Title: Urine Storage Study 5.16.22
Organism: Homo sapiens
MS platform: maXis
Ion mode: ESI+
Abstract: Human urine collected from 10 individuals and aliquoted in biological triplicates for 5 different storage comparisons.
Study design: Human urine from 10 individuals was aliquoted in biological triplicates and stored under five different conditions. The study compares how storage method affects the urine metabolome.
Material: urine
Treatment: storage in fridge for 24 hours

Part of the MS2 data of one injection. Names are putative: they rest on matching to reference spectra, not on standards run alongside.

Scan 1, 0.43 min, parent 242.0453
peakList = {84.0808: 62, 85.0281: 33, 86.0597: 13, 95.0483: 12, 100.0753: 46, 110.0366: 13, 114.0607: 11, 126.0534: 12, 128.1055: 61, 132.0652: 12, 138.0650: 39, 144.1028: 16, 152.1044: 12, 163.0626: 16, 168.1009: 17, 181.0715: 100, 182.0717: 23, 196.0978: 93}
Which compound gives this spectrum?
Ion C8H13NNaO4S+, likely [M+Na]+ of C8H13NO4S; structure open. Class: Carboxylic acids and derivatives. Another ion of the same compound would help confirm this.
Peaks: 84.0808 C5H10N+; 85.0281 C4H5O2+; 86.0597 C4H8NO+; 95.0483 C6H7O+; 100.0753 C5H10NO+; 110.0366 C6H6O2+•; 132.0652 C5H10NO3+

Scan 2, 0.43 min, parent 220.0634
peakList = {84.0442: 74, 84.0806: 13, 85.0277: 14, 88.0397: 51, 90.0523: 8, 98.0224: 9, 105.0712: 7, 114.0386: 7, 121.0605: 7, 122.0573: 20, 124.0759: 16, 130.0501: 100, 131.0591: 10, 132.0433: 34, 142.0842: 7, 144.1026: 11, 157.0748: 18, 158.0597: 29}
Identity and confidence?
Ion C8H14NO4S+, likely [M+H]+ of C8H13NO4S; structure open. Class: Carboxylic acids and derivatives.
Peaks: 84.0442 C4H6NO+; 84.0806 C5H10N+; 85.0277 C4H5O2+; 88.0397 C3H6NO2+; 98.0224 C4H4NO2+; 124.0759 C7H10NO+; 130.0501 C5H8NO3+; 132.0433 C8H6NO+; 144.1026 C7H14NO2+

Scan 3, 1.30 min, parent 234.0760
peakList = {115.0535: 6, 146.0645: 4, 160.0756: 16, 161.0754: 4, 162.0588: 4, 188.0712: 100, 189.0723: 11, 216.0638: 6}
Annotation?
Ion C12H12NO4+, likely [M+H]+ of C12H11NO4; structure open.
Peaks: 115.0535 C9H7+; 160.0756 C10H10NO+; 188.0712 C11H10NO2+; 216.0638 C12H10NO3+
Structure candidates for C12H11NO4 [M+H]+, most likely first: Cc1c(CC(=O)O)c(=O)oc2cc(N)ccc12 (0.11); 2-(2-hydroxy-1-methyl-4-oxoquinolin-3-yl)acetic acid, Cn1c(O)c(CC(=O)O)c(=O)c2ccccc21 (0.04); other (0.85)

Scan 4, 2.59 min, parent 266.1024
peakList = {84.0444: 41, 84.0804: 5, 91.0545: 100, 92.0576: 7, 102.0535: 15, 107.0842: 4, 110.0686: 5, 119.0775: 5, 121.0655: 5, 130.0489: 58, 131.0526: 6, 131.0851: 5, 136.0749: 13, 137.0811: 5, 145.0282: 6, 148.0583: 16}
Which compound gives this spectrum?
Tentative: N-Phenylacetylglutamic acid (C13H15NO5, [M+H]+), OC(=O)C(CCC(=O)O)NC(=O)Cc1ccccc1, or a close isomer.
Peaks: 84.0444 C4H6NO+; 91.0545 C7H7+; 130.0489 C5H8NO3+

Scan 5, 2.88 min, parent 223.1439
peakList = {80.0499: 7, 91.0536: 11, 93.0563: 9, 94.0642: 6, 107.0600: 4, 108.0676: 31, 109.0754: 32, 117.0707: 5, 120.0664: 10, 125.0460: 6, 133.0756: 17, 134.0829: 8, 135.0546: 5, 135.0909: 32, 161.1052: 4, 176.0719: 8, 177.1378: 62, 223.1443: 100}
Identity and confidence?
Composition C12H19N2O2+; not identified further. Class: Carboxylic acids and derivatives.
Peaks: 80.0499 C5H6N+; 91.0536 C7H7+; 93.0563 C6H7N+•; 94.0642 C6H8N+; 107.0600 C6H7N2+; 108.0676 C6H8N2+•; 109.0754 C6H9N2+; 133.0756 C8H9N2+; 134.0829 C8H10N2+•; 135.0546 C7H7N2O+; 135.0909 C8H11N2+; 177.1378 C11H17N2+; 223.1443 precursor

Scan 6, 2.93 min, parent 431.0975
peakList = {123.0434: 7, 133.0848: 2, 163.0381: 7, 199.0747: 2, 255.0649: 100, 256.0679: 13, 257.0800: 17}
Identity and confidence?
Ion C21H19O10+, likely [M+H]+ of C21H18O10; structure open. Class: Isoflavonoids.
Peaks: 123.0434 C7H7O2+; 163.0381 C9H7O3+; 255.0649 C15H11O4+; 257.0800 C15H13O4+
Structure candidates for C21H18O10 [M+H]+, most likely first: daidzein-7-o-glucuronide, O=C(O)C1OC(Oc2ccc3c(=O)c(-c4ccc(O)cc4)coc3c2)C(O)C(O)C1O (0.45); Daidzein 4'-O-glucuronide, O=C(O)C1OC(Oc2ccc(-c3coc4cc(O)ccc4c3=O)cc2)C(O)C(O)C1O (0.05); other (0.50)

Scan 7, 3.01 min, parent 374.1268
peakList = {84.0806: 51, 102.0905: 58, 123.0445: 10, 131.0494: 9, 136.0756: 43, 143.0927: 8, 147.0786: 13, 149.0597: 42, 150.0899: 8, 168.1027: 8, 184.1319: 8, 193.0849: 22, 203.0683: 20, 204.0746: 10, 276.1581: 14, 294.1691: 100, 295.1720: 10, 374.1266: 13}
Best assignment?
Ion C16H24NO7S+, likely [M+H]+ of C16H23NO7S; structure open.
Peaks: 84.0806 C5H10N+; 102.0905 C5H12NO+; 123.0445 C7H7O2+; 131.0494 C9H7O+; 136.0756 C8H10NO+; 149.0597 C9H9O2+; 150.0899 C9H12NO+; 184.1319 C10H18NO2+; 193.0849 C11H13O3+; 203.0683 C12H11O3+; 276.1581 C16H22NO3+; 294.1691 C16H24NO4+; 374.1266 precursor
Structure candidates for C16H23NO7S [M+H]+, most likely first: O=C(CCCCc1ccc(O)c(OS(=O)(=O)O)c1)N1CCC(O)CC1 (0.46); O=C(CCCCc1ccc(O)c(OS(=O)(=O)O)c1)N1CCCC(O)C1 (in silico) (0.03); other (0.51)

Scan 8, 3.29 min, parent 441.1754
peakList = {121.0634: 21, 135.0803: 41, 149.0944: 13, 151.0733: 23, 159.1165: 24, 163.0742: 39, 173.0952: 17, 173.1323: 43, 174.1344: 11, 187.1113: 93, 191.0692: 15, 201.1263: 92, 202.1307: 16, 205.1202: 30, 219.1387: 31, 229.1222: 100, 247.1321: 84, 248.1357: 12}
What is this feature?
Ion C21H29O10+, likely [M+H]+ of C21H28O10; structure open.
Peaks: 121.0634 C8H9O+; 135.0803 C9H11O+; 159.1165 C12H15+; 163.0742 C10H11O2+; 173.0952 C12H13O+; 173.1323 C13H17+; 187.1113 C13H15O+; 191.0692 C11H11O3+; 201.1263 C14H17O+; 219.1387 C14H19O2+; 229.1222 C15H17O2+; 247.1321 C15H19O3+

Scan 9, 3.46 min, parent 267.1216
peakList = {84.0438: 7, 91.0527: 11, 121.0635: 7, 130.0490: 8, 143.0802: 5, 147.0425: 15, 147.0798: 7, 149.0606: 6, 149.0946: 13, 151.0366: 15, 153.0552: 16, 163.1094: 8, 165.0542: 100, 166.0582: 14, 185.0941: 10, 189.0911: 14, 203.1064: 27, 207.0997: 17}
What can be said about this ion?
Composition C14H19O5+; not identified further.
Peaks: 121.0635 C8H9O+; 147.0798 C10H11O+; 149.0946 C10H13O+; 153.0552 C8H9O3+; 165.0542 C9H9O3+; 189.0911 C12H13O2+; 203.1064 C13H15O2+; 207.0997 C12H15O3+

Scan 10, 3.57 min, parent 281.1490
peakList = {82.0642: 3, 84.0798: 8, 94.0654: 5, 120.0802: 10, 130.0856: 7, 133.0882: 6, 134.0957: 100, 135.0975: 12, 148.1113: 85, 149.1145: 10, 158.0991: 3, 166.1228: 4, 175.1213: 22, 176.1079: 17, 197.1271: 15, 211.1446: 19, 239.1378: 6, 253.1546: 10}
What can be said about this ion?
Composition C14H21N2O4+; not identified further. Class: Carboxylic acids and derivatives.
Peaks: 84.0798 C5H10N+; 94.0654 C6H8N+; 120.0802 C8H10N+; 130.0856 C6H12NO2+; 134.0957 C9H12N+; 148.1113 C10H14N+; 166.1228 C10H16NO+; 175.1213 C11H15N2+; 197.1271 C10H17N2O2+; 211.1446 C11H19N2O2+; 239.1378 C12H19N2O3+; 253.1546 C13H21N2O3+
Structure candidates for C14H20N2O4 [M+H]+, most likely first: CC(=O)NC(CCCCn1c(C)ccc1C=O)C(=O)O (in silico) (0.14); CC(=O)NC1C=CC(CCC(NC(C)=O)C(=O)O)C=C1 (0.09); CC(=O)NC(CCCCn1cccc1C(C)=O)C(=O)O (in silico) (0.04); other (0.73)

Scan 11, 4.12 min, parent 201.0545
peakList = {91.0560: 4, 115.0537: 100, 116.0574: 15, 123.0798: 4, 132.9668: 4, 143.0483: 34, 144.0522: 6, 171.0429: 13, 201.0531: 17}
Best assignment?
Composition C12H9O3+; not identified further.
Peaks: 115.0537 C9H7+; 143.0483 C10H7O+; 171.0429 C11H7O2+; 201.0531 precursor

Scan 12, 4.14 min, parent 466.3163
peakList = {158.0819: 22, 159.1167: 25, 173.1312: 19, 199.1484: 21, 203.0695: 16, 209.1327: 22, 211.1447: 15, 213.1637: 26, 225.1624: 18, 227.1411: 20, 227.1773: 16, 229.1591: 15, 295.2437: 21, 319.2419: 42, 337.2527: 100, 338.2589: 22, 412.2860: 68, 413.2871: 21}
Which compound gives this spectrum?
Formula C26H43NO6, ion [M+H]+. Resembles glycocholic acid (CC(CCC(=O)NCC(=O)O)C1CCC2C3C(O)CC4CC(O)CCC4(C)C3CC(O)C12C) but not peak for peak; possibly an isomer. The spectrum does not separate it from glycohyocholic acid (CC(CCC(=O)NCC(=O)O)C1CCC2C3C(O)C(O)C4CC(O)CCC4(C)C3CCC12C). (Lipids and lipid-like molecules > Steroids and steroid derivatives).
Peaks: 159.1167 C12H15+; 199.1484 C15H19+; 209.1327 C16H17+; 213.1637 C16H21+; 225.1624 C17H21+; 227.1411 C16H19O+; 227.1773 C17H23+; 229.1591 C16H21O+; 319.2419 C24H31+; 337.2527 C24H33O+; 412.2860 C26H38NO3+

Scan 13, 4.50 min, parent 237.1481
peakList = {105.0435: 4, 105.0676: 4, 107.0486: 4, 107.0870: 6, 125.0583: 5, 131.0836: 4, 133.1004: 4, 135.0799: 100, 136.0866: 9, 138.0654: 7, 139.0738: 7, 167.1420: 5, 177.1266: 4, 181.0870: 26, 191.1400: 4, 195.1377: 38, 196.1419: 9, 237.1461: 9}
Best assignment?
Composition C14H21O3+; not identified further.
Peaks: 107.0486 C7H7O+; 125.0583 C7H9O2+; 133.1004 C10H13+; 135.0799 C9H11O+; 167.1420 C11H19O+; 177.1266 C12H17O+; 195.1377 C12H19O2+; 237.1461 precursor

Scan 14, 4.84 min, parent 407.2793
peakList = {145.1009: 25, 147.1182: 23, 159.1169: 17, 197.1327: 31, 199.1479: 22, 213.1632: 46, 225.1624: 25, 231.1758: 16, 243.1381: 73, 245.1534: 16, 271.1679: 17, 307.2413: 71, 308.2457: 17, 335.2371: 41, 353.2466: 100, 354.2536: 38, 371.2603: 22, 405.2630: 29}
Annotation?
Composition C24H39O5+; not identified further. Class: Steroids and steroid derivatives.
Peaks: 145.1009 C11H13+; 159.1169 C12H15+; 197.1327 C15H17+; 199.1479 C15H19+; 213.1632 C16H21+; 245.1534 C16H21O2+; 307.2413 C23H31+; 335.2371 C24H31O+; 353.2466 C24H33O2+; 354.2536 C24H34O2+•

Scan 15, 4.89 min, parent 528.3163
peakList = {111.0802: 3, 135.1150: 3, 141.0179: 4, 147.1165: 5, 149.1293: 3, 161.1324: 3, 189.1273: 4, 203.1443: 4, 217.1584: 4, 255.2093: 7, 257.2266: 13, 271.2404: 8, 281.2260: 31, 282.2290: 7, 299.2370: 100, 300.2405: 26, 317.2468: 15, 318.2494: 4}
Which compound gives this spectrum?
Ion C27H46NO9+, likely [M+NH4]+ of C27H42O9; structure open. Class: Steroids and steroid derivatives.
Peaks: 141.0179 C6H5O4+; 147.1165 C11H15+; 189.1273 C13H17O+; 255.2093 C19H27+; 257.2266 C19H29+; 271.2404 C20H31+; 281.2260 C21H29+; 299.2370 C21H31O+; 317.2468 C21H33O2+

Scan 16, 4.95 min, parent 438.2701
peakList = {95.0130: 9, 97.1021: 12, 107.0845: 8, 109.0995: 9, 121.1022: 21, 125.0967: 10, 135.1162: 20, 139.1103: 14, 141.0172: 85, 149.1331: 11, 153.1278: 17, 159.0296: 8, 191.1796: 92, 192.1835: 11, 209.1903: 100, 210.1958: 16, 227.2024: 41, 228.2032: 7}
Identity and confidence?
Ion C20H40NO9+, likely [M+NH4]+ of C20H36O9; structure open. Class: Fatty Acyls.
Peaks: 95.0130 C5H3O2+; 107.0845 C8H11+; 125.0967 C8H13O+; 135.1162 C10H15+; 139.1103 C9H15O+; 141.0172 C6H5O4+; 149.1331 C11H17+; 153.1278 C10H17O+; 191.1796 C14H23+; 209.1903 C14H25O+

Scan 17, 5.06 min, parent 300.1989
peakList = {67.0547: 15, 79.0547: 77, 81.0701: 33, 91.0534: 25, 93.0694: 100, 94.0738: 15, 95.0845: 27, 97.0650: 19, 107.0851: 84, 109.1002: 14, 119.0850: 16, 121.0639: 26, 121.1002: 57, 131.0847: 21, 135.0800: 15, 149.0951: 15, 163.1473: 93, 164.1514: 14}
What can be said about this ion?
Composition C16H30NO2S+; not identified further.
Peaks: 67.0547 C5H7+; 79.0547 C6H7+; 81.0701 C6H9+; 91.0534 C7H7+; 93.0694 C7H9+; 95.0845 C7H11+; 97.0650 C6H9O+; 107.0851 C8H11+; 109.1002 C8H13+; 119.0850 C9H11+; 121.0639 C8H9O+; 121.1002 C9H13+; 131.0847 C10H11+; 135.0800 C9H11O+; 149.0951 C10H13O+; 163.1473 C12H19+

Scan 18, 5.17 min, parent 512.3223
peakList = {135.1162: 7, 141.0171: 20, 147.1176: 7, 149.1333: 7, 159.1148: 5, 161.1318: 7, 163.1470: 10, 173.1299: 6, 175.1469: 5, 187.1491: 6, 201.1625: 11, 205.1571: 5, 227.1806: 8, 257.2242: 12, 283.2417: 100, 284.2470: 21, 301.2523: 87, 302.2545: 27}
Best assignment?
Ion C27H46NO8+, likely [M+NH4]+ of C27H42O8; structure open. Class: Steroids and steroid derivatives.
Peaks: 135.1162 C10H15+; 141.0171 C6H5O4+; 161.1318 C12H17+; 163.1470 C12H19+; 175.1469 C13H19+; 201.1625 C15H21+; 205.1571 C14H21O+; 257.2242 C19H29+; 283.2417 C21H31+; 301.2523 C21H33O+
Structure candidates for C27H42O8 [M+NH4]+, most likely first: CC(=O)C1CCC2C3CCC4CC(OC5OC(C(=O)O)C(O)C(O)C5O)CCC4(C)C3CCC12C (in silico) (0.19); other (0.81)

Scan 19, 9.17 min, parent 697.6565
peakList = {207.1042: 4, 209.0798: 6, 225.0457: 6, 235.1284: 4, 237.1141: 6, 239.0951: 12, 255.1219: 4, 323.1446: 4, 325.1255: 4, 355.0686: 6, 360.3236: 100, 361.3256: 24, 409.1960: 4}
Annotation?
Composition C44H86N2NaO2+; not identified further.

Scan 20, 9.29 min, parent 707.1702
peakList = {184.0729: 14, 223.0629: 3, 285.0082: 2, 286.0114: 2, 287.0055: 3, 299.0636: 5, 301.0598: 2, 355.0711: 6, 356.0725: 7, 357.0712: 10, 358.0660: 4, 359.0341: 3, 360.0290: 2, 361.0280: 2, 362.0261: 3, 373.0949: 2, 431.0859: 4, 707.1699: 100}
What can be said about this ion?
No annotation.

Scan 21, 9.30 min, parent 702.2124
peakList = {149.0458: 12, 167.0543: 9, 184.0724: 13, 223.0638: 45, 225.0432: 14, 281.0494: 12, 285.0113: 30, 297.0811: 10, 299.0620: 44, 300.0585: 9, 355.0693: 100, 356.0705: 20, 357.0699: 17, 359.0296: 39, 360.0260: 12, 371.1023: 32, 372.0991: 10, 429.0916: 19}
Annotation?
Not annotated.

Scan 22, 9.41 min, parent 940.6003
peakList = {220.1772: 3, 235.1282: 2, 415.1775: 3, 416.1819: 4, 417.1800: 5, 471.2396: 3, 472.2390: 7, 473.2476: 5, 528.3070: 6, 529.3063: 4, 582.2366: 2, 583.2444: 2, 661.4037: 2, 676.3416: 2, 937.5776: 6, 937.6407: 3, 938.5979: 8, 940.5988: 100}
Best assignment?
Unknown.

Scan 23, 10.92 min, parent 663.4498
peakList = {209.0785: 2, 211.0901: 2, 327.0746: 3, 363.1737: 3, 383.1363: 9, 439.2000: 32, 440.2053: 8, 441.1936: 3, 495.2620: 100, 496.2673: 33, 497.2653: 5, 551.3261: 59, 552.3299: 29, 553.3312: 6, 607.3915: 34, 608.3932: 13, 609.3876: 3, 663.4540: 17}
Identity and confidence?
Composition C42H64O4P+; not identified further. Class: Organic phosphoric acids and derivatives.
Peaks: 439.2000 C26H32O4P+; 495.2620 C30H40O4P+; 551.3261 C34H48O4P+; 607.3915 C38H56O4P+; 663.4540 precursor
